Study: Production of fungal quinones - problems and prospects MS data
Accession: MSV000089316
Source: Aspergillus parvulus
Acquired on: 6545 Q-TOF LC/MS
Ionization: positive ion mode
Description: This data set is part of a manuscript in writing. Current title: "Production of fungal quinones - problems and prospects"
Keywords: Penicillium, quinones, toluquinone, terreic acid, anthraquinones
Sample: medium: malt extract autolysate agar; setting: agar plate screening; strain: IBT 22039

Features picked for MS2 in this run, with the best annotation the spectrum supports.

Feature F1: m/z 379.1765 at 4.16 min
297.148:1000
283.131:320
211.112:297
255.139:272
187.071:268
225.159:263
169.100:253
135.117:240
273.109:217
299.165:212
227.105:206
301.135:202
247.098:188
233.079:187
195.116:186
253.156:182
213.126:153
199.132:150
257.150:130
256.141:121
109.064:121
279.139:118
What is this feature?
The ion is C20H27O7+. Estimated probability 0.96.
Peak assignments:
- 109.064 C7H9O+
- 169.100 C13H13+
- 195.116 C15H15+
- 199.132 C11H19O3+
- 211.112 C15H15O+
- 213.126 C15H17O+
- 227.105 C15H15O2+
- 233.079 C13H13O4+
- 273.109 C16H17O4+
- 283.131 C18H19O3+
- 297.148 C19H21O3+

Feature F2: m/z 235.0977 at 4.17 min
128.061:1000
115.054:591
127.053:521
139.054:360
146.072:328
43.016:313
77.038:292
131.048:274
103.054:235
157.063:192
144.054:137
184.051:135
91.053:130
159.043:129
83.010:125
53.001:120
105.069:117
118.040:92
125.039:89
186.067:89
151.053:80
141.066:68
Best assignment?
The ion is C13H15O4+. Estimated probability 1.00.
Peak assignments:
- 53.001 C3HO+
- 77.038 C6H5+
- 91.053 C7H7+
- 103.054 C8H7+
- 105.069 C8H9+
- 115.054 C9H7+
- 127.053 C10H7+
- 128.061 C10H8+•
- 131.048 C9H7O+
- 139.054 C11H7+
- 146.072 C10H10O+•
- 151.053 C12H7+
- 157.063 C11H9O+
- 159.043 C10H7O2+
- 184.051 C12H8O2+•

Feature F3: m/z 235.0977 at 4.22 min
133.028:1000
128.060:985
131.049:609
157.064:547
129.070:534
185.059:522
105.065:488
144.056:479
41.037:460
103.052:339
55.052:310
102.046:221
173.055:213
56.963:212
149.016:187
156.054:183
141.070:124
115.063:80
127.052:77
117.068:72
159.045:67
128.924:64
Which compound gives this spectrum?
The ion is C13H15O4+. Estimated probability 0.98.
Peak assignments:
- 102.046 C8H6+•
- 117.068 C9H9+
- 129.070 C10H9+
- 131.049 C9H7O+
- 133.028 C8H5O2+
- 144.056 C10H8O+•
- 157.064 C11H9O+
- 185.059 C12H9O2+

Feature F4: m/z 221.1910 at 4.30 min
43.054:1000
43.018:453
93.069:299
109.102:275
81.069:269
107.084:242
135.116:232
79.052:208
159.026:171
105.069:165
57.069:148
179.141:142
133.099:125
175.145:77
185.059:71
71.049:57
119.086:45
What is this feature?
The ion is C15H25O+. Estimated probability 0.98.
Possible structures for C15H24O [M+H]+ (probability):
- Dihydronootkatone, C=C(C)C1CCC2CC(=O)CC(C)C2(C)C1 (0.12)
- b-Caryophyllene oxide, C=C1CCC2OC2(C)CCC2C1CC2(C)C (0.10)
- Khusimol, C=C1C2CCC(CO)C23CCC(C3)C1(C)C (0.09)
- other (0.69)
Peak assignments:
- 43.018 C2H3O+
- 43.054 C3H7+
- 57.069 C4H9+
- 71.049 C4H7O+
- 81.069 C6H9+
- 93.069 C7H9+
- 105.069 C8H9+
- 107.084 C8H11+
- 135.116 C10H15+
- 179.141 C12H19O+

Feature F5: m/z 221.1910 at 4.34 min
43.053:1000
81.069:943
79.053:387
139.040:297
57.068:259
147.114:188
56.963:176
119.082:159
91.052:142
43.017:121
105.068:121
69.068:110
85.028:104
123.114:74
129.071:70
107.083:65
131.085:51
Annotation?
The ion is C15H25O+. Estimated probability 0.99.
Possible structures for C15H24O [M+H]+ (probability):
- beta-SANTALOL, C=C1C2CCC(C2)C1(C)CCC=C(C)CO (0.11)
- b-Caryophyllene oxide, C=C1CCC2OC2(C)CCC2C1CC2(C)C (0.04)
- CC(=CCCC1(C)C2CC=C(C)C1C2)CO (0.03)
- other (0.82)
Peak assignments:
- 43.017 C2H3O+
- 43.053 C3H7+
- 81.069 C6H9+
- 105.068 C8H9+

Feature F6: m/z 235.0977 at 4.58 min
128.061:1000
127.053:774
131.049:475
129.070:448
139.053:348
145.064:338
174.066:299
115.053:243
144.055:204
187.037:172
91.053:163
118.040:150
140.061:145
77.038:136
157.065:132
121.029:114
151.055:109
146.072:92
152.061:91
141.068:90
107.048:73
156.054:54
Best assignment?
Likely formula C13H14O4 ([M+H]+, ion C13H15O4+). Estimated probability 0.94.
Peak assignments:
- 77.038 C6H5+
- 91.053 C7H7+
- 107.048 C7H7O+
- 115.053 C9H7+
- 118.040 C8H6O+•
- 127.053 C10H7+
- 128.061 C10H8+•
- 139.053 C11H7+
- 140.061 C11H8+•
- 144.055 C10H8O+•
- 145.064 C10H9O+
- 174.066 C11H10O2+•

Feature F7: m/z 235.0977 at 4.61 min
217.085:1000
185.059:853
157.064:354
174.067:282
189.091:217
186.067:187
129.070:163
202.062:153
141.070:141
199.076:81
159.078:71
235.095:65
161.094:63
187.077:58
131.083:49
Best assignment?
The ion is C13H15O4+. Estimated probability 1.00.
Peak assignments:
- 129.070 C10H9+
- 141.070 C11H9+
- 157.064 C11H9O+
- 159.078 C11H11O+
- 161.094 C11H13O+
- 174.067 C11H10O2+•
- 185.059 C12H9O2+
- 186.067 C12H10O2+•
- 202.062 C12H10O3+•
- 217.085 C13H13O3+
- 235.095 C13H15O4+ precursor

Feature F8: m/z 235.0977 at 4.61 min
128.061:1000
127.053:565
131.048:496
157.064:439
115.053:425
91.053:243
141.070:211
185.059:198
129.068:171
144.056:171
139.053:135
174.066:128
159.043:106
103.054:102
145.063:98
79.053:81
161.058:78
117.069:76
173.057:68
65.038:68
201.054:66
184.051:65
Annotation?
The ion is C13H15O4+. Estimated probability 1.00.
Peak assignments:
- 65.038 C5H5+
- 79.053 C6H7+
- 91.053 C7H7+
- 103.054 C8H7+
- 115.053 C9H7+
- 117.069 C9H9+
- 127.053 C10H7+
- 128.061 C10H8+•
- 129.068 C10H9+
- 131.048 C9H7O+
- 139.053 C11H7+
- 144.056 C10H8O+•
- 145.063 C10H9O+
- 157.064 C11H9O+
- 159.043 C10H7O2+
- 161.058 C10H9O2+
- 174.066 C11H10O2+•
- 185.059 C12H9O2+
- 201.054 C12H9O3+

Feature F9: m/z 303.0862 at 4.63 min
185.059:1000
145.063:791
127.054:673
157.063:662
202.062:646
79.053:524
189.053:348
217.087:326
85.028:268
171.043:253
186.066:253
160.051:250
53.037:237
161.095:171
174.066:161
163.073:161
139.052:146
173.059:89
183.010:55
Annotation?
The ion is C14H16NaO6+. Another ion of the same compound would help confirm this. Estimated probability 0.92.
Peak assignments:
- 53.037 C4H5+
- 79.053 C6H7+
- 85.028 C4H5O2+
- 127.054 C10H7+
- 145.063 C10H9O+
- 157.063 C11H9O+
- 160.051 C10H8O2+•
- 161.095 C11H13O+
- 171.043 C11H7O2+
- 173.059 C11H9O2+
- 174.066 C11H10O2+•
- 185.059 C12H9O2+
- 189.053 C11H9O3+

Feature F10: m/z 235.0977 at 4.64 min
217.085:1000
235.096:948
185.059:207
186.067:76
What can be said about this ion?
The ion is C13H15O4+. Estimated probability 1.00.
Peak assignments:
- 185.059 C12H9O2+
- 217.085 C13H13O3+
- 235.096 C13H15O4+ precursor

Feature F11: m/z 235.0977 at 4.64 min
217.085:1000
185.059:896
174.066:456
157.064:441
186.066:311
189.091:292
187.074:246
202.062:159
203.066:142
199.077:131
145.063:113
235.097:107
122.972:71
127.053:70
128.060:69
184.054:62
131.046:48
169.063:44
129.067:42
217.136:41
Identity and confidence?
The ion is C13H15O4+. Estimated probability 1.00.
Peak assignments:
- 127.053 C10H7+
- 145.063 C10H9O+
- 157.064 C11H9O+
- 169.063 C12H9O+
- 174.066 C11H10O2+•
- 185.059 C12H9O2+
- 186.066 C12H10O2+•
- 187.074 C12H11O2+
- 189.091 C12H13O2+
- 202.062 C12H10O3+•
- 217.085 C13H13O3+
- 235.097 C13H15O4+ precursor

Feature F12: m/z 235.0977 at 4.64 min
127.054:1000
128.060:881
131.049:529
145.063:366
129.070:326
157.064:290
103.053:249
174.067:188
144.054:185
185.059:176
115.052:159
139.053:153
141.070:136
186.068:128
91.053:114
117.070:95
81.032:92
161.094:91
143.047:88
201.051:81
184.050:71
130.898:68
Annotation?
The ion is C13H15O4+. Estimated probability 1.00.
Peak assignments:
- 81.032 C5H5O+
- 91.053 C7H7+
- 103.053 C8H7+
- 117.070 C9H9+
- 127.054 C10H7+
- 128.060 C10H8+•
- 129.070 C10H9+
- 131.049 C9H7O+
- 139.053 C11H7+
- 141.070 C11H9+
- 145.063 C10H9O+
- 157.064 C11H9O+
- 161.094 C11H13O+
- 174.067 C11H10O2+•
- 185.059 C12H9O2+

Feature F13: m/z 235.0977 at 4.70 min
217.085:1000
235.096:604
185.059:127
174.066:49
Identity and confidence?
The ion is C13H15O4+. Estimated probability 1.00.
Peak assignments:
- 185.059 C12H9O2+
- 217.085 C13H13O3+
- 235.096 C13H15O4+ precursor

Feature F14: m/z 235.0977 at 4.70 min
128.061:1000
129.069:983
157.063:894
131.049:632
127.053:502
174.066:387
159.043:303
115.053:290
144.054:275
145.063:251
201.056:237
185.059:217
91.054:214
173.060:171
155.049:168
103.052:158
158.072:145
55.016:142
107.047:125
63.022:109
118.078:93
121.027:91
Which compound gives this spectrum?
The ion is C13H15O4+. Estimated probability 1.00.
Peak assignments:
- 63.022 C5H3+
- 91.054 C7H7+
- 115.053 C9H7+
- 121.027 C7H5O2+
- 127.053 C10H7+
- 128.061 C10H8+•
- 129.069 C10H9+
- 131.049 C9H7O+
- 145.063 C10H9O+
- 155.049 C11H7O+
- 157.063 C11H9O+
- 158.072 C11H10O+•
- 159.043 C10H7O2+
- 174.066 C11H10O2+•
- 185.059 C12H9O2+

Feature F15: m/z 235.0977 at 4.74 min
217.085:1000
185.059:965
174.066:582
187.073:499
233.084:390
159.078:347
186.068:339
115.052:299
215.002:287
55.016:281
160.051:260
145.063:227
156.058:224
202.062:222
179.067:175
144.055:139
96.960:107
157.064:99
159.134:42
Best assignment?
The ion is C13H15O4+. Estimated probability 0.99.
Possible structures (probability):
- leptothalenone A, COc1cc2c(c(O)c1C(C)O)C(=O)CCC2O as [M+H-H2O]+ (0.05)
- 2-Methoxyanofinic acid, COc1cc2c(cc1C(=O)O)C=CC(C)(C)O2 as [M+H]+ (0.04)
- Clearanol C, C=C1OC(=O)c2c(O)cc(OC)c(C)c2C1C as [M+H]+ (0.04)
- other (0.87)
Peak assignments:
- 144.055 C10H8O+•
- 145.063 C10H9O+
- 160.051 C10H8O2+•
- 174.066 C11H10O2+•
- 185.059 C12H9O2+
- 202.062 C12H10O3+•
- 217.085 C13H13O3+

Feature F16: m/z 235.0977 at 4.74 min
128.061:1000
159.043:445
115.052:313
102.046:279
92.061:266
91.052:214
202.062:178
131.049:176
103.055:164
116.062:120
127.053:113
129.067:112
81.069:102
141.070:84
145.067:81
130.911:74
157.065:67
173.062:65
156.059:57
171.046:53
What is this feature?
Likely formula C13H14O4 ([M+H]+, ion C13H15O4+). Estimated probability 0.90.
Peak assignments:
- 81.069 C6H9+
- 92.061 C7H8+•
- 102.046 C8H6+•
- 116.062 C9H8+•
- 127.053 C10H7+
- 128.061 C10H8+•
- 131.049 C9H7O+
- 141.070 C11H9+
- 159.043 C10H7O2+
- 202.062 C12H10O3+•

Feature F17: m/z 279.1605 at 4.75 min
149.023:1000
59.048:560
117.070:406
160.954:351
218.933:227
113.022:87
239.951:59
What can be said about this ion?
Likely formula C16H22O4 ([M+H]+, ion C16H23O4+). Estimated probability 0.94.
Possible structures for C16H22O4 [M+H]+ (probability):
- Octyl hydrogen phthalate, CCCCCCCCOC(=O)c1ccccc1C(=O)O (0.18)
- Diisobutyl phthalate, CC(C)COC(=O)c1ccccc1C(=O)OCC(C)C (0.05)
- Dibutyl phthalate, CCCCOC(=O)c1ccccc1C(=O)OCCCC (0.03)
- other (0.74)
Peak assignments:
- 59.048 C3H7O+
- 117.070 C9H9+
- 149.023 C8H5O3+

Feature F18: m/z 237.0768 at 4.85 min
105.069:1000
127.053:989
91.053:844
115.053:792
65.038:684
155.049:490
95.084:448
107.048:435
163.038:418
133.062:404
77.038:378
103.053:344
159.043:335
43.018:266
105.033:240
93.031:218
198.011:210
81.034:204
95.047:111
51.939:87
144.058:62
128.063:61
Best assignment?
The ion is C12H13O5+. Estimated probability 0.97.
Peak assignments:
- 43.018 C2H3O+
- 65.038 C5H5+
- 77.038 C6H5+
- 91.053 C7H7+
- 103.053 C8H7+
- 105.033 C7H5O+
- 105.069 C8H9+
- 107.048 C7H7O+
- 115.053 C9H7+
- 127.053 C10H7+
- 155.049 C11H7O+
- 159.043 C10H7O2+
- 163.038 C9H7O3+

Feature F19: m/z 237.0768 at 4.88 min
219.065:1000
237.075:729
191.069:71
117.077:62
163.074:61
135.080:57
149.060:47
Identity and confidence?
Likely formula C12H12O5 ([M+H]+, ion C12H13O5+). Estimated probability 0.88.
Peak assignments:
- 135.080 C9H11O+
- 149.060 C9H9O2+
- 163.074 C10H11O2+
- 191.069 C11H11O3+
- 219.065 C12H11O4+
- 237.075 C12H13O5+ precursor

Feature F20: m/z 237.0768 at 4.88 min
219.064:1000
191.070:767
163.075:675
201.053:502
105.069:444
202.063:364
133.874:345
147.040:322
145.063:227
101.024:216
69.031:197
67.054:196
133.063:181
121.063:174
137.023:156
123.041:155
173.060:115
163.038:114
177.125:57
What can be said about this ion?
Likely formula C12H12O5 ([M+H]+, ion C12H13O5+). Estimated probability 0.79.
Peak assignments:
- 67.054 C5H7+
- 105.069 C8H9+
- 121.063 C8H9O+
- 133.063 C9H9O+
- 137.023 C7H5O3+
- 145.063 C10H9O+
- 163.038 C9H7O3+
- 163.075 C10H11O2+
- 191.070 C11H11O3+
- 201.053 C12H9O3+
- 219.064 C12H11O4+

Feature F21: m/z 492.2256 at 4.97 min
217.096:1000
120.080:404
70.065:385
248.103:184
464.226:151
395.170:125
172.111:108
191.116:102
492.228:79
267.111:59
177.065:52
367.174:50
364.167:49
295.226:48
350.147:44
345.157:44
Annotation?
Likely formula C26H29N5O5 ([M+H]+, ion C26H30N5O5+). Class: Carboxylic acids and derivatives. Estimated probability 0.98.
Possible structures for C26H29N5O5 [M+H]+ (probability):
- CC1NC(=O)CNC(=O)c2ccccc2NC(=O)C2CCCN2C(=O)C(Cc2ccccc2)NC1=O (in silico) (0.16)
- other (0.84)
Peak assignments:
- 70.065 C4H8N+
- 120.080 C8H10N+
- 172.111 C12H14N+
- 177.065 C9H9N2O2+
- 191.116 C11H15N2O+
- 217.096 C12H13N2O2+
- 267.111 C16H15N2O2+
- 345.157 C22H21N2O2+
- 350.147 C20H20N3O3+
- 367.174 C20H23N4O3+
- 464.226 C25H30N5O4+

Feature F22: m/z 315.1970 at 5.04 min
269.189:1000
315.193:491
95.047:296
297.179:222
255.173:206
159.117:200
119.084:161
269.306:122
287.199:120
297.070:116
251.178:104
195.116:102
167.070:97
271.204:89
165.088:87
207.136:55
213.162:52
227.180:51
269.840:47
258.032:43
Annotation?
The ion is C20H27O3+. Estimated probability 1.00.
Peak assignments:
- 119.084 C9H11+
- 159.117 C12H15+
- 167.070 C9H11O3+
- 195.116 C15H15+
- 207.136 C13H19O2+
- 213.162 C16H21+
- 251.178 C19H23+
- 255.173 C18H23O+
- 269.189 C19H25O+
- 271.204 C19H27O+
- 287.199 C19H27O2+
- 315.193 C20H27O3+ precursor

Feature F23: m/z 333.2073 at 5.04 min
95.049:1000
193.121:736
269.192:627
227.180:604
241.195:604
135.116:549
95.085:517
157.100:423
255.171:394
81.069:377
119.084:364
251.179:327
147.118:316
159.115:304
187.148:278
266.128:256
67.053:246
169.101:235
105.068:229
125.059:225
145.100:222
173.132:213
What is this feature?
The ion is C20H29O4+. Estimated probability 0.99.
Peak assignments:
- 81.069 C6H9+
- 95.049 C6H7O+
- 95.085 C7H11+
- 105.068 C8H9+
- 119.084 C9H11+
- 125.059 C7H9O2+
- 135.116 C10H15+
- 145.100 C11H13+
- 157.100 C12H13+
- 159.115 C12H15+
- 169.101 C13H13+
- 173.132 C13H17+
- 187.148 C14H19+
- 193.121 C12H17O2+
- 251.179 C19H23+

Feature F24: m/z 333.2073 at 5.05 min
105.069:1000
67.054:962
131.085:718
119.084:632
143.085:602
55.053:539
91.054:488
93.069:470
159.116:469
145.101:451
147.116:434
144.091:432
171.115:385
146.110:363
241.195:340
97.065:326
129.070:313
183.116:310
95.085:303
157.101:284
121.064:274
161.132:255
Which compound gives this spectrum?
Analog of 3-methylidene-4-[(E)-3-methyl-4-(4-methyl-5-oxooxolan-2-yl)but-2-enyl]oxolan-2-one (C=C1C(=O)OCC1CC=C(C)CC1CC(C)C(=O)O1); mass difference +68.0626, +C5H8. That gives C20H28O4 ([M+H]+). The formula is firmer than the structure.
Peak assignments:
- 67.054 C5H7+
- 91.054 C7H7+
- 93.069 C7H9+
- 95.085 C7H11+
- 97.065 C6H9O+
- 105.069 C8H9+
- 119.084 C9H11+
- 121.064 C8H9O+
- 129.070 C10H9+
- 131.085 C10H11+
- 143.085 C11H11+
- 144.091 C11H12+•
- 145.101 C11H13+
- 147.116 C11H15+
- 157.101 C12H13+
- 159.116 C12H15+
- 161.132 C12H17+
- 171.115 C13H15+
- 183.116 C14H15+

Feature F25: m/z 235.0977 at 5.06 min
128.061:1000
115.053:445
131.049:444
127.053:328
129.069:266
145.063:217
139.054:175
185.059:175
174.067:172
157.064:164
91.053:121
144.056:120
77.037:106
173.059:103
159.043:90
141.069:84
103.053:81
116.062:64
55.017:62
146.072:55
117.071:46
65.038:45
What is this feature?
The ion is C13H15O4+. Estimated probability 1.00.
Peak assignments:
- 55.017 C3H3O+
- 65.038 C5H5+
- 77.037 C6H5+
- 91.053 C7H7+
- 103.053 C8H7+
- 115.053 C9H7+
- 127.053 C10H7+
- 128.061 C10H8+•
- 129.069 C10H9+
- 131.049 C9H7O+
- 139.054 C11H7+
- 141.069 C11H9+
- 144.056 C10H8O+•
- 145.063 C10H9O+
- 157.064 C11H9O+
- 159.043 C10H7O2+
- 173.059 C11H9O2+
- 174.067 C11H10O2+•
- 185.059 C12H9O2+
